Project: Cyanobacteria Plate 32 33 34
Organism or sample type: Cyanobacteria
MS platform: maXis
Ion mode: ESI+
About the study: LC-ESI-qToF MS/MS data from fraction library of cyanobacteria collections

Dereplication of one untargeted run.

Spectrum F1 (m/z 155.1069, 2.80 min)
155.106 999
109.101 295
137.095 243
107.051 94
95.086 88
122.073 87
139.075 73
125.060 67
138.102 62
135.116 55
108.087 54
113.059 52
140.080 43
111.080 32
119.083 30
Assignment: Likely formula C9H14O2 ([M+H]+, ion C9H15O2+). Class: Organooxygen compounds.
Peaks:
  95.086 C7H11+ (loss of C2H4O2)
  109.101 C8H13+ (loss of CH2O2)
  111.080 C7H11O+ (loss of C2H4O)
  113.059 C6H9O2+ (loss of C3H6)
  122.073 C8H10O+•
  125.060 C7H9O2+ (loss of C2H6)
  137.095 C9H13O+ (loss of H2O)
  139.075 C8H11O2+ (loss of CH4)
  155.106 C9H15O2+ precursor
Chance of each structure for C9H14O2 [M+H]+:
  CC1=C(O)C(=O)CC(C)(C)C1 0.49
  2-hydroxy-3,4,4-trimethylcyclohex-2-en-1-one, CC1=C(O)C(=O)CCC1(C)C 0.08
  CC1=C(O)C(=O)C(C)(C)C1C (in silico) 0.04
  3-hydroxy-2,4,6-trimethylcyclohex-2-en-1-one, CC1=C(O)C(C)CC(C)C1=O 0.03
  none of these 0.36

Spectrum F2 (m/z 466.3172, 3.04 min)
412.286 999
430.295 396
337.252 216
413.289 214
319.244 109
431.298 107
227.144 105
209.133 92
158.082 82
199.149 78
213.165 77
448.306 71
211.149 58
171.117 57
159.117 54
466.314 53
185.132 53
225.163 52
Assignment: Neutral formula C26H43NO6 ([M+H]+); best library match glycocholic acid, SMILES CC(CCC(O)=NCC(=O)O)C1CCC2C3C(O)CC4CC(O)CCC4(C)C3CC(O)C12C. (Lipids and lipid-like molecules / Steroids and steroid derivatives).
Peaks:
  158.082 C7H12NO3+
  159.117 C12H15+
  171.117 C13H15+
  185.132 C14H17+
  199.149 C15H19+
  209.133 C16H17+
  211.149 C16H19+
  213.165 C16H21+
  225.163 C17H21+
  227.144 C16H19O+
  319.244 C24H31+
  337.252 C24H33O+
  412.286 C26H38NO3+ (loss of 3 H2O)
  430.295 C26H40NO4+ (loss of 2 H2O)
  448.306 C26H42NO5+ (loss of H2O)
  466.314 C26H44NO6+ precursor

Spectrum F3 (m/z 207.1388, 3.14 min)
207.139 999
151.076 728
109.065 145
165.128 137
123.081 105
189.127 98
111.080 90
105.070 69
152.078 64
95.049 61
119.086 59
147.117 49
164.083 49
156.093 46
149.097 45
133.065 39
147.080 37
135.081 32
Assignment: Ion formula C13H19O2+; adduct and structure open.
Peaks:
  95.049 C6H7O+
  105.070 C8H9+
  109.065 C7H9O+ (loss of C6H10O)
  111.080 C7H11O+ (loss of C6H8O)
  119.086 C9H11+ (loss of C4H8O2)
  133.065 C9H9O+ (loss of C4H10O)
  147.080 C10H11O+ (loss of C3H8O)
  147.117 C11H15+ (loss of C2H4O2)
  151.076 C9H11O2+ (loss of C4H8)
  165.128 C11H17O+ (loss of C2H2O)
  189.127 C13H17O+ (loss of H2O)
  207.139 C13H19O2+ precursor

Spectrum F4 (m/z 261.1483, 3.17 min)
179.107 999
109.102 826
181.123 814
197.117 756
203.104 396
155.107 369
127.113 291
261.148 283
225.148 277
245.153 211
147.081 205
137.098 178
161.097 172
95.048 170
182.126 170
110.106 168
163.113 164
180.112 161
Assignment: The ion is best explained as C16H21O3+.
Peaks:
  95.048 C6H7O+
  109.102 C8H13+
  127.113 C8H15O+
  147.081 C10H11O+
  155.107 C9H15O2+
  161.097 C11H13O+
  179.107 C11H15O2+ (loss of C5H6O)
  181.123 C11H17O2+ (loss of C5H4O)
  197.117 C11H17O3+ (loss of C5H4)
  261.148 C16H21O3+ precursor

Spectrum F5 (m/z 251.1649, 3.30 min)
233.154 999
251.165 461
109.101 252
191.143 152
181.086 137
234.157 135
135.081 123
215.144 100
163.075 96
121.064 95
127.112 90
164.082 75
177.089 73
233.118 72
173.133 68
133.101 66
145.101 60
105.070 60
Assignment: Ion formula C15H23O3+; adduct and structure open.
Peaks:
  105.070 C8H9+
  109.101 C8H13+
  121.064 C8H9O+
  127.112 C8H15O+
  163.075 C10H11O2+ (loss of C5H12O)
  173.133 C13H17+ (loss of C2H6O3)
  181.086 C10H13O3+ (loss of C5H10)
  215.144 C15H19O+ (loss of 2 H2O)
  233.154 C15H21O2+ (loss of H2O)
  251.165 C15H23O3+ precursor

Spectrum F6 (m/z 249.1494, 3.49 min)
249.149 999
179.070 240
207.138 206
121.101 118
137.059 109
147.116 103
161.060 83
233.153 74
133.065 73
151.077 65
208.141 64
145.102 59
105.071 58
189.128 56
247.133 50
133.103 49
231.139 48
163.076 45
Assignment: Ion formula C15H21O3+; adduct and structure open.
Peaks:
  133.065 C9H9O+
  137.059 C8H9O2+
  147.116 C11H15+
  161.060 C10H9O2+ (loss of C5H12O)
  179.070 C10H11O3+ (loss of C5H10)
  189.128 C13H17O+ (loss of C2H4O2)
  207.138 C13H19O2+ (loss of C2H2O)
  231.139 C15H19O2+ (loss of H2O)
  249.149 C15H21O3+ precursor

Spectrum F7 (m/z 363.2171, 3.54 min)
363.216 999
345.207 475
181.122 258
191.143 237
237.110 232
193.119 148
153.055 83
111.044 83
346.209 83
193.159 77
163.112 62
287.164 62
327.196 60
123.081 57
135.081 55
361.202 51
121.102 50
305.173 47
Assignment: Likely formula C21H30O5 ([M+H]+, ion C21H31O5+).
Peaks:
  111.044 C6H7O2+
  153.055 C8H9O3+
  181.122 C11H17O2+
  193.159 C13H21O+
  287.164 C18H23O3+ (loss of C3H8O2)
  305.173 C18H25O4+ (loss of C3H6O)
  327.196 C21H27O3+ (loss of 2 H2O)
  345.207 C21H29O4+ (loss of H2O)
  363.216 C21H31O5+ precursor

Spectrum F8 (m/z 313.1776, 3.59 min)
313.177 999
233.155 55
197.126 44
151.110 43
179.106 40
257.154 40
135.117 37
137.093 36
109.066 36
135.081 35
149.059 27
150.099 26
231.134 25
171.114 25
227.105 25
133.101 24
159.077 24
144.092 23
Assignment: Ion formula C18H26NaO3+; adduct and structure open. Another ion of the same compound would help confirm this.
Peaks:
  109.066 C7H9O+
  135.117 C10H15+
  137.093 C7H14NaO+
  144.092 C11H12+•
  149.059 C9H9O2+
  151.110 C8H16NaO+
  179.106 C11H15O2+
  231.134 C13H20NaO2+ (loss of C5H6O)
  233.155 C15H21O2+ (loss of C3H5NaO)
  257.154 C17H21O2+ (loss of CH5NaO)
  313.177 C18H26NaO3+ precursor

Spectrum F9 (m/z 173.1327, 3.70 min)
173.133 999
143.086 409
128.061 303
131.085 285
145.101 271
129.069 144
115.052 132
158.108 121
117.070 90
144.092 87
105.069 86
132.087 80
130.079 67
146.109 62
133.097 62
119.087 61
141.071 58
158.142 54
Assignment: Ion formula C13H17+; adduct and structure open. Another ion of the same compound would help confirm this.
Peaks:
  117.070 C9H9+ (loss of C4H8)
  129.069 C10H9+ (loss of C3H8)
  131.085 C10H11+ (loss of C3H6)
  143.086 C11H11+ (loss of C2H6)
  144.092 C11H12+•
  146.109 C11H14+•
  158.108 C12H14+•
  173.133 C13H17+ precursor

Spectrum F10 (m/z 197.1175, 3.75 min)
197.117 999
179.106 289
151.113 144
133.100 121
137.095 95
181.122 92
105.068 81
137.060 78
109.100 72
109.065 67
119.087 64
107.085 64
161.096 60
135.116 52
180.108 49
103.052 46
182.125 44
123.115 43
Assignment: Ion formula C11H17O3+; adduct and structure open.
Peaks:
  107.085 C8H11+ (loss of C3H6O3)
  109.065 C7H9O+ (loss of C4H8O2)
  109.100 C8H13+ (loss of C3H4O3)
  119.087 C9H11+ (loss of C2H6O3)
  135.116 C10H15+ (loss of CH2O3)
  137.060 C8H9O2+ (loss of C3H8O)
  137.095 C9H13O+ (loss of C2H4O2)
  161.096 C11H13O+ (loss of 2 H2O)
  179.106 C11H15O2+ (loss of H2O)
  197.117 C11H17O3+ precursor

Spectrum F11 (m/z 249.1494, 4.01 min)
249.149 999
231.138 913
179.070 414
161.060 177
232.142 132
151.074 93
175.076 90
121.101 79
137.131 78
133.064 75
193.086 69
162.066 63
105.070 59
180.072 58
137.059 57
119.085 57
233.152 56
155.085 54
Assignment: Likely formula C15H20O3 ([M+H]+, ion C15H21O3+).
Peaks:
  105.070 C8H9+
  119.085 C9H11+
  133.064 C9H9O+
  137.059 C8H9O2+
  155.085 C12H11+ (loss of C3H10O3)
  161.060 C10H9O2+ (loss of C5H12O)
  175.076 C11H11O2+ (loss of C4H10O)
  179.070 C10H11O3+ (loss of C5H10)
  193.086 C11H13O3+ (loss of C4H8)
  231.138 C15H19O2+ (loss of H2O)
  249.149 C15H21O3+ precursor

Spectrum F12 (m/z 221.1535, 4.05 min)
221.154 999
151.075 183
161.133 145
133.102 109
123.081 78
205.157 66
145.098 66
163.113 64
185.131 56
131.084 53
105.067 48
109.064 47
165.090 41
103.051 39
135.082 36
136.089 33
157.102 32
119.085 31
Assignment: Ion formula C14H21O2+; adduct and structure open.
Peaks:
  109.064 C7H9O+
  119.085 C9H11+
  136.089 C9H12O+•
  151.075 C9H11O2+ (loss of C5H10)
  157.102 C12H13+ (loss of C2H8O2)
  161.133 C12H17+ (loss of C2H4O2)
  165.090 C10H13O2+ (loss of C4H8)
  185.131 C14H17+ (loss of 2 H2O)
  221.154 C14H21O2+ precursor
